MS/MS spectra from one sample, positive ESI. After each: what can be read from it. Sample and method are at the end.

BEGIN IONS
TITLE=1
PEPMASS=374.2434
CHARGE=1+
110.0715 16 C5H8N3+
156.0769 11 C6H10N3O2+
203.1436 20 C14H19O+
219.1750 100 C15H23O+
220.1780 14
END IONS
C21H32N3O3+; most likely C21H31N3O3 as [M+H]+. No structure assigned. Class: Carboxylic acids and derivatives. Eluted at 133 s.
Possible structures for C21H31N3O3 [M+H]+ (probability): CC(C)(C)c1cc(CNC(Cc2cnc[nH]2)C(=O)O)cc(C(C)(C)C)c1O (in silico): 0.20; something else: 0.80

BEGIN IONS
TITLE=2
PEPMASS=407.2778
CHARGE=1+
105.0707 37 C8H9+
107.0864 56 C8H11+
119.0864 32 C9H11+
135.1183 32
145.1021 34 C11H13+
147.1175 44 C11H15+
157.1019 57 C12H13+
159.1167 50 C12H15+
161.1326 31 C12H17+
171.1169 37 C13H15+
173.1325 33 C13H17+
175.1135 36
177.1266 38 C12H17O+
253.1951 31
335.2354 52 C24H31O+ (H8O4 lost)
353.2456 100 C24H33O2+ (3 H2O lost)
389.2673 83 C24H37O4+ (H2O lost)
405.2176 39
END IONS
The ion is C24H39O5+. Eluted at 157 s.

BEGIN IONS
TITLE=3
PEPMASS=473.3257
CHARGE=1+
105.0702 37 C8H9+
119.0857 33 C9H11+
121.1013 54 C9H13+
133.1013 47 C10H13+
145.1012 38 C11H13+
147.1167 40 C11H15+
157.1031 28
159.1183 83
161.1332 75 C12H17+
173.1335 100 C13H17+
175.1487 43 C13H19+
187.1482 40 C14H19+
199.1491 42 C15H19+
201.1636 35 C15H21+
213.1625 34 C16H21+
217.1608 42
397.2745 39 C26H37O3+ (C3H8O2 lost)
455.3121 35
END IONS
The ion is C29H45O5+. Eluted at 155 s.

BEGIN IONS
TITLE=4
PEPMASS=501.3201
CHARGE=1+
109.1029 36
145.1027 38
147.1172 38 C11H15+
149.0979 48
159.1168 60 C12H15+
161.1337 61
173.1336 39
175.1488 100 C13H19+
185.1322 62 C14H17+
187.1463 35
199.1480 35 C15H19+
201.1667 33
231.1393 46 C15H19O2+
233.1549 59 C15H21O2+
245.1541 44 C16H21O2+
419.2927 33 C29H39O2+ (CH6O4 lost)
437.3054 35 C29H41O3+ (CH2O2 + H2O lost)
455.3162 39 C29H43O4+ (CH2O2 lost)
END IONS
The ion is C30H45O6+. Eluted at 174 s.

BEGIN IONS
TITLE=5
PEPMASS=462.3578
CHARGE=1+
91.0529 7
105.0659 7
119.0848 6 C9H11+
121.1044 9
133.0984 11
135.1155 15
149.0966 21 C10H13O+
151.0758 100 C9H11O2+
152.0803 10
165.0926 9
175.1532 10
177.0931 9
177.1627 14 C13H21+
188.1166 9
191.1074 15 C12H15O2+
203.1044 15
205.1225 12 C13H17O2+
419.2080 8
END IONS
The ion is C28H48NO4+. Eluted at 264 s.

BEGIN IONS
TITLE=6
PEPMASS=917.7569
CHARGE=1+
109.1015 20 C8H13+
175.1495 14
177.1648 16
189.1638 26 C14H21+
195.1747 16 C13H23O+
203.1798 33 C15H23+
207.1759 18
215.1784 15 C16H23+
217.1965 18
219.1755 18 C15H23O+
221.1902 29 C15H25O+
233.1911 16 C16H25O+
247.2053 18 C17H27O+
411.3647 13
423.3611 86 C30H47O+
424.3650 37
441.3709 100 C30H49O2+
442.3769 34
END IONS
The ion is C60H101O6+. Eluted at 274 s.

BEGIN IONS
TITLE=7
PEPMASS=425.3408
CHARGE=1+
107.0858 30 C8H11+
119.0872 68
121.1004 54 C9H13+
133.1012 35 C10H13+
135.1190 36
145.1019 31 C11H13+
147.1158 45 C11H15+
149.1324 43 C11H17+
159.1180 36
161.1320 51 C12H17+
163.1481 31 C12H19+
175.1481 69 C13H19+
177.1644 40 C13H21+
187.1468 50
189.1664 32
201.1640 100 C15H21+
215.1802 45 C16H23+
407.3310 34 C29H43O+ (H2O lost)
END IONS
The ion is C29H45O2+. Eluted at 371 s.

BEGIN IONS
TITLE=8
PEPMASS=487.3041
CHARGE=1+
107.0863 41 C8H11+
119.0856 34 C9H11+
133.1013 55 C10H13+
143.0892 34
145.1021 70 C11H13+
147.1182 44
159.1170 84 C12H15+
161.1343 65
173.1323 100 C13H17+
175.1495 50
185.1336 64
187.1481 81 C14H19+
189.1263 37 C13H17O+
199.1495 62
201.1649 40 C15H21+
207.1388 32 C13H19O2+
215.1424 33 C15H19O+
245.1570 32
END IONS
The ion is C29H43O6+. Eluted at 154 s.

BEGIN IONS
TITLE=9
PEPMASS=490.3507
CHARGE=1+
119.0848 50 C9H11+
135.1179 51
147.1182 68
149.0976 49
149.1317 51 C11H17+
161.1321 69 C12H17+
173.1334 100 C13H17+
175.1471 70 C13H19+
185.1345 93
187.1482 93 C14H19+
189.1644 49 C14H21+
191.1439 72 C13H19O+
199.1497 63
205.1582 56 C14H21O+
217.1595 56 C15H21O+
233.1542 74 C15H21O2+
427.3194 68 C28H43O3+ (CH5NO2 lost)
455.3132 52 C29H43O4+ (H2O + NH3 lost)
END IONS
The ion is C29H48NO5+. Eluted at 171 s.

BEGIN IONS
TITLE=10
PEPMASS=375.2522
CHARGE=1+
79.0600 5
105.0646 7
107.0884 8
123.0453 9
123.0816 8
123.1147 6
135.0819 7
137.0949 6
147.1166 6 C11H15+
149.0606 13 C9H9O2+
149.0953 7 C10H13O+
149.1333 5 C11H17+
151.0755 100 C9H11O2+
152.0799 11
165.0883 6
175.1148 7
183.1228 6
191.1066 17 C12H15O2+
END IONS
The ion is C23H35O4+. Eluted at 238 s.

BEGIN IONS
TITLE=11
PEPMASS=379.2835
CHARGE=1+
81.0736 7
91.0567 6
93.0718 9
111.0453 7
119.0862 8 C9H11+
121.0981 7
123.0447 100 C7H7O2+
124.0477 12
135.1155 8
137.0616 19
145.1026 8
149.0594 8 C9H9O2+
151.0776 7
166.0953 7
207.1319 6
229.1302 7
334.2773 7
361.2809 20
END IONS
The ion is C23H39O4+. Eluted at 264 s.

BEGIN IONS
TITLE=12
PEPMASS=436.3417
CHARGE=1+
93.0705 33 C7H9+
107.0859 36 C8H11+
119.0853 66 C9H11+
121.1006 68 C9H13+
131.0853 60 C10H11+
133.1021 69 C10H13+
135.1166 41 C10H15+
145.1020 63 C11H13+
147.1164 53 C11H15+
149.1325 57 C11H17+
159.1177 83 C12H15+
161.1325 100 C12H17+
173.1348 49
175.1490 51 C13H19+
187.1496 55
189.1668 36
201.1645 94 C15H21+
219.1748 35 C15H23O+
END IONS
The ion is C26H46NO4+. Eluted at 289 s.

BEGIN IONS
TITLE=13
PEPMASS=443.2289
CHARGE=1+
97.0765 12 C5H9N2+
107.0494 18 C7H7O+
114.1032 62 C5H12N3+
131.1288 22 C5H15N4+
147.0459 12
225.0914 84 C15H13O2+
226.0949 11
253.0856 10 C16H13O3+
260.1280 15 C15H18NO3+
267.1019 48 C17H15O3+
268.1062 14
285.1114 34 C17H17O4+
286.1153 10
295.0959 12 C18H15O4+
384.1800 26 C22H26NO5+ (CH5N3 lost)
425.2160 12 C23H29N4O4+ (H2O lost)
426.2054 10
443.2280 100 precursor
END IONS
C23H31N4O5+; most likely C23H30N4O5 as [M+H]+. No structure assigned. Eluted at 121 s.

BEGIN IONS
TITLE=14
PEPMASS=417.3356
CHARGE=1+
77.0386 8 C6H5+
79.0511 9
93.0735 9
94.0413 9
109.0652 13 C7H9O+
119.0857 21 C9H11+
121.1043 9
131.0912 9
137.0596 100 C8H9O2+
138.0653 24
143.0889 10
144.0845 8
157.1072 9
157.1467 9
163.0798 12
171.1157 11 C13H15+
191.1080 9
199.1536 15
END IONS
The ion is C27H45O3+. Eluted at 288 s.
Possible structures for C27H44O3 [M+H]+ (probability): Calcitriol, C=C1C(=CC=C2CCCC3(C)C2CCC3C(C)CCCC(C)(C)O)CC(O)CC1O: 0.30; Secalciferol, C=C1CCC(O)CC1=CC=C1CCCC2(C)C1CCC2C(C)CCC(O)C(C)(C)O: 0.12; something else: 0.58

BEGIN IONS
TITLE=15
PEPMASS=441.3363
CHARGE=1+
107.0862 89 C8H11+
109.1011 79 C8H13+
119.0866 66
121.1009 100 C9H13+
133.1027 64
135.1175 77 C10H15+
147.1166 86 C11H15+
149.1331 73 C11H17+
161.1332 96 C12H17+
173.1334 80 C13H17+
175.1488 78 C13H19+
177.1641 73 C13H21+
187.1500 61
189.1631 59 C14H21+
199.1469 52 C15H19+
201.1646 58 C15H21+
233.1514 99
299.2585 97 C18H35O3+
END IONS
The ion is C29H45O3+. Eluted at 201 s.
Possible structures for C29H44O3 [M+H]+ (probability): Akebonic Acid, C=C1CCC2(C(=O)O)CCC3(C)C(=CCC4C5(C)CCC(O)C(C)(C)C5CCC43C)C2C1: 0.12; something else: 0.88

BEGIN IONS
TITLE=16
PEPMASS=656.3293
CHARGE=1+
120.0812 41 C8H10N+
130.0850 12
136.0747 14 C8H10NO+
166.0883 15
180.1050 17
187.1447 71 C9H19N2O2+
215.1391 40 C10H19N2O3+
231.1012 14 C14H15O3+
249.1246 65 C13H17N2O3+
277.1193 100 C14H17N2O4+
278.1188 25 C18H16NO2+
332.1651 12
360.1560 49 C18H22N3O5+
361.1504 14
378.1639 43
379.1721 13 C15H27N2O9+
380.2157 13
473.2408 22
END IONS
C33H46N5O9+; most likely C33H45N5O9 as [M+H]+. No structure assigned. Class: Carboxylic acids and derivatives. Eluted at 129 s.
Possible structures for C33H45N5O9 [M+H]+ (probability): CCC(C)C(NC(=O)C(NC(=O)C(CCC(=O)O)NC(=O)C(N)Cc1ccccc1)C(C)O)C(=O)NC(Cc1ccccc1)C(=O)O (in silico): 0.12; CC(C)CC(NC(=O)C(NC(=O)C(CCC(=O)O)NC(=O)C(N)Cc1ccccc1)C(C)O)C(=O)NC(Cc1ccccc1)C(=O)O (in silico): 0.07; something else: 0.81

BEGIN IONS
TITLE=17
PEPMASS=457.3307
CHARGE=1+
107.0844 42
119.0850 63 C9H11+
121.1022 44
135.1179 74
145.1000 34
147.1177 41 C11H15+
149.0962 100 C10H13O+
159.1174 41 C12H15+
161.1335 48
173.1335 55 C13H17+
175.1488 69 C13H19+
185.1327 48 C14H17+
187.1495 82
189.1635 64 C14H21+
201.1638 42 C15H21+
231.1364 33 C15H19O2+
233.1536 35 C15H21O2+
411.3257 51 C28H43O2+ (CH2O2 lost)
END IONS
The ion is C29H45O4+. Eluted at 207 s.

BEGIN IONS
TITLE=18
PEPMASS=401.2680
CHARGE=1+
107.0828 16
109.1014 11 C8H13+
121.0752 11
123.0361 8
131.0687 9
133.9754 8
143.0823 9
145.1037 11
147.1145 9
149.0984 12
149.1369 8
151.0761 100 C9H11O2+
152.0781 11
191.1071 24 C12H15O2+
207.1387 9 C13H19O2+
219.1374 9 C14H19O2+
287.1905 10
319.1966 9
END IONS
The ion is C25H37O4+. Eluted at 260 s.
Possible structures for C25H36O4 [M+H]+ (probability): 11'-carboxy-gamma-tocotrienol, CC(=CCCC1(C)CCc2cc(O)c(C)c(C)c2O1)CCC=C(C)CCC(=O)O: 0.22; CC(C)=CCCC(C)=CCCC(C)=CCC1(C)C(=O)C(C)=C(O)C(C(=O)O)=C1C: 0.05; something else: 0.73

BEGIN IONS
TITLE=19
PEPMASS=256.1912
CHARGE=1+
84.0815 5 C5H10N+
93.0690 4 C7H9+
94.0660 10 C6H8N+
95.0845 6 C7H11+
96.0782 6
107.0758 9
108.0813 11 C7H10N+
110.0751 5
110.0960 5 C7H12N+
120.0801 4 C8H10N+
123.0448 5 C7H7O2+
192.1779 6
220.1701 76 C14H22NO+ (2 H2O lost)
221.1723 9
236.1631 5
238.1804 100 C14H24NO2+ (H2O lost)
239.1855 15
256.1912 98 precursor
END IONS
C14H26NO3+; most likely C14H25NO3 as [M+H]+. No structure assigned. Eluted at 107 s.

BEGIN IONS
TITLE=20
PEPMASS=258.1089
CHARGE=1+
86.0981 33
98.9839 70 H4O4P+
104.1065 100 C5H14NO+
105.0932 12
114.0463 9
118.9988 8
122.0617 8
124.9996 96 C2H6O4P+
126.0045 9
134.0446 8
136.0846 8
153.0867 10
176.9801 10
184.0726 92 C5H15NO4P+ (C3H6O2 lost)
185.0691 10
195.0580 10
199.0132 11
243.0970 9
END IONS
The ion is C8H21NO6P+. Eluted at 14 s.

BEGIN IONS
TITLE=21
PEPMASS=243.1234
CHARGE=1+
91.0546 47 C7H7+
92.0560 12
105.0703 28 C8H9+
106.0711 21
109.1005 12 C8H13+
117.0701 17 C9H9+
119.0850 100 C9H11+
120.0905 12
121.1001 21 C9H13+
131.0832 10
133.1003 26 C10H13+
135.1158 11 C10H15+
137.0969 67 C9H13O+
143.0725 12
143.0905 17
151.1108 11 C10H15O+ (C2H4O4 lost)
161.0954 26 C11H13O+ (CH6O4 lost)
165.0905 17 C10H13O2+ (C2H6O3 lost)
END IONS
C12H19O5+; most likely C12H18O5 as [M+H]+. No structure assigned. Eluted at 119 s.

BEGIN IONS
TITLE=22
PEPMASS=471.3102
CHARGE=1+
121.1019 52 C9H13+
133.1019 59 C10H13+
135.0797 38 C9H11O+
145.1014 41 C11H13+
147.1179 40
149.1317 49 C11H17+
159.1179 78
161.1339 61
171.1172 42 C13H15+
173.1328 96 C13H17+
175.1487 66 C13H19+
177.1294 38
187.1486 100 C14H19+
189.1652 35
191.1429 56 C13H19O+
199.1495 40
201.1645 46 C15H21+
407.2936 58 C28H39O2+ (CH2O2 + H2O lost)
END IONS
The ion is C29H43O5+. Eluted at 149 s.

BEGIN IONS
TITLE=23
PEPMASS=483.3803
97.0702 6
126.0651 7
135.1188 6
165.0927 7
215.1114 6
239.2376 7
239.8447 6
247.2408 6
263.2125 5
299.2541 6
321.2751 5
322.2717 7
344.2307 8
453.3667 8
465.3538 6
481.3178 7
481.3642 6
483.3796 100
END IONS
Unassigned. Eluted at 343 s.

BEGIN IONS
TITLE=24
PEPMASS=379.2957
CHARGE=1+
133.0643 31 C9H9O+
135.0802 25 C9H11O+
143.0859 26 C11H11+
147.0812 63 C10H11O+
151.0761 40 C9H11O2+
161.0980 32
163.0755 40 C10H11O2+
175.0765 58
175.1127 40 C12H15O+
189.0921 23 C12H13O2+
203.1070 37 C13H15O2+
227.1799 32
245.1901 39 C17H25O+
255.1755 31
273.1844 33
344.2573 100 C22H34NO2+ (H2O + NH3 lost)
345.2566 28
361.2828 69 C22H37N2O2+ (H2O lost)
END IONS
Tentative composition C22H39N2O3+. Eluted at 149 s.

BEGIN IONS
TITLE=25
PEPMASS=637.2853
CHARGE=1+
164.0711 19 C9H10NO2+
166.0867 27 C9H12NO2+
287.1381 10 C16H19N2O3+
307.1657 10 C16H23N2O4+
311.1389 62 C18H19N2O3+
312.1446 20
313.1199 9 C17H17N2O4+
313.1531 19 C18H21N2O3+
337.1182 24 C19H17N2O4+
338.1243 19 C16H20NO7+
339.1331 21 C19H19N2O4+
385.1390 8 C20H21N2O6+
452.2170 100 C25H30N3O5+
453.2194 28
478.1968 29 C26H28N3O6+
479.2025 12
619.2740 20 C33H39N4O8+ (H2O lost)
620.2764 8
END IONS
C33H41N4O9+; most likely C33H40N4O9 as [M+H]+. No structure assigned. Eluted at 119 s.
Possible structures for C33H40N4O9 [M+H]+ (probability): CC1=C(CCC(=O)O)C(=Cc2[nH]c(CC3NC(=O)C(C(O)CO)=C3C)c(C)c2CCC(=O)O)N=C1C=C1NC(=O)C(C)=C1CCO (in silico): 0.06; Cc1c(C=O)[nH]c(Cc2[nH]c3c(c2C)C(=O)C(C(=O)O)C3c2[nH]c(CC3NC(=O)C(CO)C3C)c(C)c2CCC(=O)O)c1CCO (in silico): 0.04; something else: 0.90

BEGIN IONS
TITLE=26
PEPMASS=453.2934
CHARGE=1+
95.0857 12 C7H11+
109.1016 14 C8H13+
128.0323 16 C3H7NNaO3+
147.1189 16
159.1186 17
161.1355 15
173.1323 15 C13H17+
175.1497 12
185.1351 17
189.1657 18
203.1795 12 C15H23+
213.1692 12
217.1579 16 C15H21O+
219.1399 14
313.2733 27 C19H37O3+
366.2610 45 C19H37NNaO4+ (C3H5NO2 lost)
435.2782 14
453.2920 100 precursor
END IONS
C22H42N2NaO6+; most likely C22H42N2O6 as [M+Na]+. No structure assigned. This ion alone may not settle the call. Eluted at 222 s.

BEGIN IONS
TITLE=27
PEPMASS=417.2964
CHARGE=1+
95.0870 14
97.0695 17
97.0982 15
106.0497 43 C3H8NO3+
107.0858 12 C8H11+
111.0842 11
116.0338 19 C4H6NO3+
117.0656 11 C4H9N2O2+
123.1168 11 C9H15+
133.0998 12
135.1140 17
145.0613 100 C5H9N2O3+
146.0670 12
219.2100 15 C16H27+
237.2205 39 C16H29O+
266.2506 54
312.2544 15 C18H34NO3+
337.1942 11
END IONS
C21H41N2O6+; most likely C21H40N2O6 as [M+H]+. No structure assigned. Eluted at 205 s.
Possible structures for C21H40N2O6 [M+H]+ (probability): CCCCCCCCCCCCCC(O)CC(=O)NCC(=O)NC(CO)C(=O)O (in silico): 0.13; CC(C)CCCCCCCCCCC(O)CC(=O)NCC(=O)NC(CO)C(=O)O (in silico): 0.07; something else: 0.80

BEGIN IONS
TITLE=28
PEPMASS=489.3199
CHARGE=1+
107.0855 54 C8H11+
121.1009 59 C9H13+
133.1009 46 C10H13+
145.1022 97
147.1166 100 C11H15+
157.1009 55 C12H13+
159.1160 62 C12H15+
161.1332 53 C12H17+
173.1324 79 C13H17+
175.1488 75 C13H19+
185.1329 59 C14H17+
187.1480 56 C14H19+
191.1441 62 C13H19O+
197.1313 41 C15H17+
199.1481 53 C15H19+
201.1273 47 C14H17O+
203.1426 65 C14H19O+
217.1586 49 C15H21O+
END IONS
The ion is C29H45O6+. Eluted at 142 s.
Possible structures for C29H44O6 [M+H]+ (probability): CC1(C)CCC2(C(=O)O)CCC3=C(CCC4C3(C)CCC3C4(C)CC(O)C(O)C3(C)C(=O)O)C2C1: 0.20; something else: 0.80

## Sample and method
Organism or sample type: Mus musculus
Mass spectrometer: impact
Study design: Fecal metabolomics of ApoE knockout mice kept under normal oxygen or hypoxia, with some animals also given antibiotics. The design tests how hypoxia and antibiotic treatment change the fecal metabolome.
Sample metadata: material: feces; genotype: ApoE knockout
Title: ApoE-Knockout Mice Hypoxia Antibiotics
Keywords: Fecal, Mouse, Hypoxia
Accession: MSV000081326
